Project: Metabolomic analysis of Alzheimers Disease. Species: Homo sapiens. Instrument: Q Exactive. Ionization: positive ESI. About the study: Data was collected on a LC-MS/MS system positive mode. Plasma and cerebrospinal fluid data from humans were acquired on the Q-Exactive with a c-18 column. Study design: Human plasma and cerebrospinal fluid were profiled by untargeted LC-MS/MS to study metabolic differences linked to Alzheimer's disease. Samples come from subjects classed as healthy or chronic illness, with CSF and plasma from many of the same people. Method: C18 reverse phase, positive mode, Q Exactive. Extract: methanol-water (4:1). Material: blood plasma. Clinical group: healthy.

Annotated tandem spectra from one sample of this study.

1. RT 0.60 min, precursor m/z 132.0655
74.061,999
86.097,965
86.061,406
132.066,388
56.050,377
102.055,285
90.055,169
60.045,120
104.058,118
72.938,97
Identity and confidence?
The ion is C5H10NO3+. Confidence 0.98.
Assigned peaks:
132.066 = precursor
102.055 = C4H8NO2+ (CH2O lost)
90.055 = C3H8NO2+ (C2H2O lost)
86.061 = C4H8NO+ (CH2O2 lost)
74.061 = C3H8NO+ (C2H2O2 lost)
60.045 = C2H6NO+ (C3H4O2 lost)
56.050 = C3H6N+ (C2H4O3 lost)

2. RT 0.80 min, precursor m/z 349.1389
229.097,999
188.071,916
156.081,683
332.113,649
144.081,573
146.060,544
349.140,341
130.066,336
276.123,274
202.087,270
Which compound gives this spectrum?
C17H21N2O6+; most likely C17H20N2O6 as [M+H]+. No structure assigned. Confidence 0.84.
Assigned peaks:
349.140 = precursor
332.113 = C17H18NO6+ (NH3 lost)
276.123 = C15H18NO4+ (C2H3NO2 lost)
229.097 = C13H13N2O2+
202.087 = C12H12NO2+
188.071 = C11H10NO2+
156.081 = C11H10N+
146.060 = C9H8NO+
144.081 = C10H10N+
130.066 = C9H8N+

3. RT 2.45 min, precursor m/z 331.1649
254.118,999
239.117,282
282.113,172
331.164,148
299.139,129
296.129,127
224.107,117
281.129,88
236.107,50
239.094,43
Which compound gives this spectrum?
C18H23N2O4+; most likely C18H22N2O4 as [M+H]+. No structure assigned. Confidence 0.81.
Assigned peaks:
331.164 = precursor
299.139 = C17H19N2O3+ (CH4O lost)
296.129 = C18H18NO3+ (H2O + NH3 lost)
282.113 = C17H16NO3+ (CH7NO lost)
281.129 = C17H17N2O2+ (CH6O2 lost)
254.118 = C16H16NO2+ (C2H7NO2 lost)
236.107 = C16H14NO+ (C2H9NO3 lost)
224.107 = C15H14NO+

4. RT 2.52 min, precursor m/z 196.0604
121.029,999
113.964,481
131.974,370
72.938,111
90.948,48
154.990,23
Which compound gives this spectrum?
The ion is C9H10NO4+. Confidence 1.00.
Assigned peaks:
121.029 = C7H5O2+ (C2H5NO2 lost)

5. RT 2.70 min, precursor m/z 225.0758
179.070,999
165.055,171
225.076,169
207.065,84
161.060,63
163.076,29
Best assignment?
C11H13O5+; most likely C11H12O5 as [M+H]+. No structure assigned. Confidence 0.90.
Assigned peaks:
225.076 = precursor
207.065 = C11H11O4+ (H2O lost)
179.070 = C10H11O3+ (CH2O2 lost)
165.055 = C9H9O3+ (C2H4O2 lost)
161.060 = C10H9O2+ (CH2O2 + H2O lost)

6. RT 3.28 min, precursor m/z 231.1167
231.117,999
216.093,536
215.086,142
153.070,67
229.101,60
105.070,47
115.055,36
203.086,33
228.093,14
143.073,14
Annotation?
The ion is C18H15+. Confidence 1.00.
Assigned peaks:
231.117 = precursor
216.093 = C17H12+•
215.086 = C17H11+ (CH4 lost)
203.086 = C16H11+ (C2H4 lost)
153.070 = C12H9+ (C6H6 lost)
115.055 = C9H7+
105.070 = C8H9+

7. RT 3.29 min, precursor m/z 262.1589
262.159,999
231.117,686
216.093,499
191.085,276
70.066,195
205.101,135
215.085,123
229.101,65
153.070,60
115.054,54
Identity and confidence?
The ion is C19H20N+. Likely class: Dibenzocycloheptenes. Confidence 1.00.
Assigned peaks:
262.159 = precursor
231.117 = C18H15+ (CH5N lost)
216.093 = C17H12+•
205.101 = C16H13+ (C3H7N lost)
191.085 = C15H11+ (C4H9N lost)
153.070 = C12H9+
115.054 = C9H7+
70.066 = C4H8N+

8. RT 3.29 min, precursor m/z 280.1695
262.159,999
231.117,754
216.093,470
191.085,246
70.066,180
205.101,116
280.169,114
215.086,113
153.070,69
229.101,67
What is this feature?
[M+H]+, C19H21NO, c1cccc2c1C(=CCCNC)c1ccccc1CC2O, E-10-Hydroxynortriptyline [level 2].
Assigned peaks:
280.169 = precursor
262.159 = C19H20N+ (H2O lost)
231.117 = C18H15+ (CH7NO lost)
216.093 = C17H12+•
205.101 = C16H13+ (C3H9NO lost)
191.085 = C15H11+ (C4H11NO lost)
153.070 = C12H9+
70.066 = C4H8N+

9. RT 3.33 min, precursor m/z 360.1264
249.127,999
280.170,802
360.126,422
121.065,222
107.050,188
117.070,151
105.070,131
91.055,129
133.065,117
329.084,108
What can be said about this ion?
C19H22NO4S+; most likely C19H21NO4S as [M+H]+. No structure assigned. Confidence 0.97.
Assigned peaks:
360.126 = precursor
329.084 = C18H17O4S+ (CH5N lost)
280.170 = C19H22NO+ (SO3 lost)
249.127 = C18H17O+
133.065 = C9H9O+
121.065 = C8H9O+
117.070 = C9H9+
107.050 = C7H7O+
105.070 = C8H9+
91.055 = C7H7+
Candidates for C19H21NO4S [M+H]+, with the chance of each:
CNCCC=C1c2ccccc2CCc2ccc(OS(=O)(=O)O)cc21 (in silico) (0.13)
CNCCC=C1c2ccccc2CCc2cc(OS(=O)(=O)O)ccc21 (in silico) (0.07)
other (0.80)

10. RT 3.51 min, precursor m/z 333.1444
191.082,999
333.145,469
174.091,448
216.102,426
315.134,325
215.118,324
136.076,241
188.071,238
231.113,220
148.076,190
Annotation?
C17H21N2O5+; most likely C17H20N2O5 as [M+H]+. No structure assigned. Confidence 0.87.
Assigned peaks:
333.145 = precursor
315.134 = C17H19N2O4+ (H2O lost)
231.113 = C13H15N2O2+
216.102 = C13H14NO2+
215.118 = C13H15N2O+
191.082 = C10H11N2O2+
188.071 = C11H10NO2+
174.091 = C11H12NO+
148.076 = C9H10NO+
136.076 = C8H10NO+

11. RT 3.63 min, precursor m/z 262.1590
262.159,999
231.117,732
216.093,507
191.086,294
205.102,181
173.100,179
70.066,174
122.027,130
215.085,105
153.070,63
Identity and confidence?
The ion is C19H20N+. Likely class: Dibenzocycloheptenes. Confidence 1.00.
Assigned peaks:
262.159 = precursor
231.117 = C18H15+ (CH5N lost)
216.093 = C17H12+•
205.102 = C16H13+ (C3H7N lost)
191.086 = C15H11+ (C4H9N lost)
153.070 = C12H9+
70.066 = C4H8N+

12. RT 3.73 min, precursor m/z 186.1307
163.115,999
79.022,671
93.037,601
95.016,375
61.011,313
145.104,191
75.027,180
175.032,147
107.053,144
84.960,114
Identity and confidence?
Not annotated.

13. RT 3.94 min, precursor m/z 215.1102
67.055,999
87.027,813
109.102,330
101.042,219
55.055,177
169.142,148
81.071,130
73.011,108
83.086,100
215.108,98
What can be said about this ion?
The ion is C11H19O2S+. Confidence 0.94.
Assigned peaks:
109.102 = C8H13+
101.042 = C5H9S+
87.027 = C4H7S+
83.086 = C6H11+
81.071 = C6H9+
73.011 = C3H5S+
67.055 = C5H7+
55.055 = C4H7+
Candidates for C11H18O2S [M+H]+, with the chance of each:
C=CC(=O)OCCCCCCC1CS1 (in silico) (0.11)
other (0.89)

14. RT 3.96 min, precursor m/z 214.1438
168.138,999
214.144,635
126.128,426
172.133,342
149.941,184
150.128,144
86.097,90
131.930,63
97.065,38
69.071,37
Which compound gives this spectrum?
C11H20NO3+; most likely C11H19NO3 as [M+H]+. No structure assigned. Likely class: Carboxylic acids and derivatives. Confidence 0.97.
Assigned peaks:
214.144 = precursor
172.133 = C9H18NO2+ (C2H2O lost)
168.138 = C10H18NO+ (CH2O2 lost)
150.128 = C10H16N+ (CH2O2 + H2O lost)
126.128 = C8H16N+ (C3H4O3 lost)
86.097 = C5H12N+
Candidates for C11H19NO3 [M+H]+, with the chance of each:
4-methyl-2-[[(Z)-4-oxopent-2-en-2-yl]amino]pentanoic acid, CC(=O)C=C(C)NC(CC(C)C)C(=O)O (0.30)
CCC(C)C(NC(C)=CC(C)=O)C(=O)O (in silico) (0.03)
other (0.67)

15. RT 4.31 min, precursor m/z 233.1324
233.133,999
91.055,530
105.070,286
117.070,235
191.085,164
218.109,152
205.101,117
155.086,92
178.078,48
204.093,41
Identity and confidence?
The ion is C18H17+. Confidence 1.00.
Assigned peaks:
233.133 = precursor
218.109 = C17H14+•
205.101 = C16H13+ (C2H4 lost)
191.085 = C15H11+ (C3H6 lost)
155.086 = C12H11+ (C6H6 lost)
117.070 = C9H9+
105.070 = C8H9+
91.055 = C7H7+

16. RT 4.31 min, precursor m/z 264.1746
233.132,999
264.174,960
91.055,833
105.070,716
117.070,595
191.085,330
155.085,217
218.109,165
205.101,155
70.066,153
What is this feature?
Level 2: Nortriptyline | C19H21N | [M+H]+ | C(C=C1c2ccccc2CCc2ccccc21)CNC.
Assigned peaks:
264.174 = precursor
233.132 = C18H17+ (CH5N lost)
218.109 = C17H14+•
205.101 = C16H13+ (piece *C=C1c2ccccc2CCc2ccccc21)
191.085 = C15H11+ (C4H11N lost)
155.085 = C12H11+
117.070 = C9H9+
105.070 = C8H9+
91.055 = C7H7+ benzyl/tropylium
70.066 = C4H8N+

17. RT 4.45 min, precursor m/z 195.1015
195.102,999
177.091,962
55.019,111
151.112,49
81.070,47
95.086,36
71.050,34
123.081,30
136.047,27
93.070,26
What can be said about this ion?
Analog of (3,5-dimethoxyphenyl)methan-1-ol (COc1cc(CO)cc(OC)c1); mass difference +26.0157, +C2H2. 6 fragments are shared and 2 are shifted. That gives C11H14O3 ([M+H]+). Treat the relationship as a lead only.
Assigned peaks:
195.102 = precursor
177.091 = C11H13O2+ (H2O lost)
123.081 = C8H11O+ (C3H4O2 lost)
93.070 = C7H9+

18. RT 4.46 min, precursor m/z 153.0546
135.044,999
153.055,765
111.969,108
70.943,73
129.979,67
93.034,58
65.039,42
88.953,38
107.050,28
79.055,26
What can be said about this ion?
The ion is C8H9O3+. Confidence 1.00.
Assigned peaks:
153.055 = precursor
135.044 = C8H7O2+ (H2O lost)
93.034 = C6H5O+ (C2H4O2 lost)
65.039 = C5H5+ (C3H4O3 lost)

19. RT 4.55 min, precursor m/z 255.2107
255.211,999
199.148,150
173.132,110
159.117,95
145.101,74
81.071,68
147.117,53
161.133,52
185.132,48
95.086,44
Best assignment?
The ion is C19H27+. Confidence 1.00.
Assigned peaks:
255.211 = precursor
199.148 = C15H19+ (C4H8 lost)
185.132 = C14H17+ (C5H10 lost)
173.132 = C13H17+ (C6H10 lost)
161.133 = C12H17+ (C7H10 lost)
159.117 = C12H15+ (C7H12 lost)
147.117 = C11H15+
145.101 = C11H13+
95.086 = C7H11+
81.071 = C6H9+

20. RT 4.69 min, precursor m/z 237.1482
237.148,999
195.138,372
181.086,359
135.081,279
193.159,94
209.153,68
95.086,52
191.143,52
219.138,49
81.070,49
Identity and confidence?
The ion is C14H21O3+. Confidence 1.00.
Assigned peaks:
237.148 = precursor
219.138 = C14H19O2+ (H2O lost)
209.153 = C13H21O2+ (CO lost)
195.138 = C12H19O2+ (C2H2O lost)
193.159 = C13H21O+ (CO2 lost)
191.143 = C13H19O+ (CH2O2 lost)
181.086 = C10H13O3+ (C4H8 lost)
135.081 = C9H11O+
95.086 = C7H11+
81.070 = C6H9+
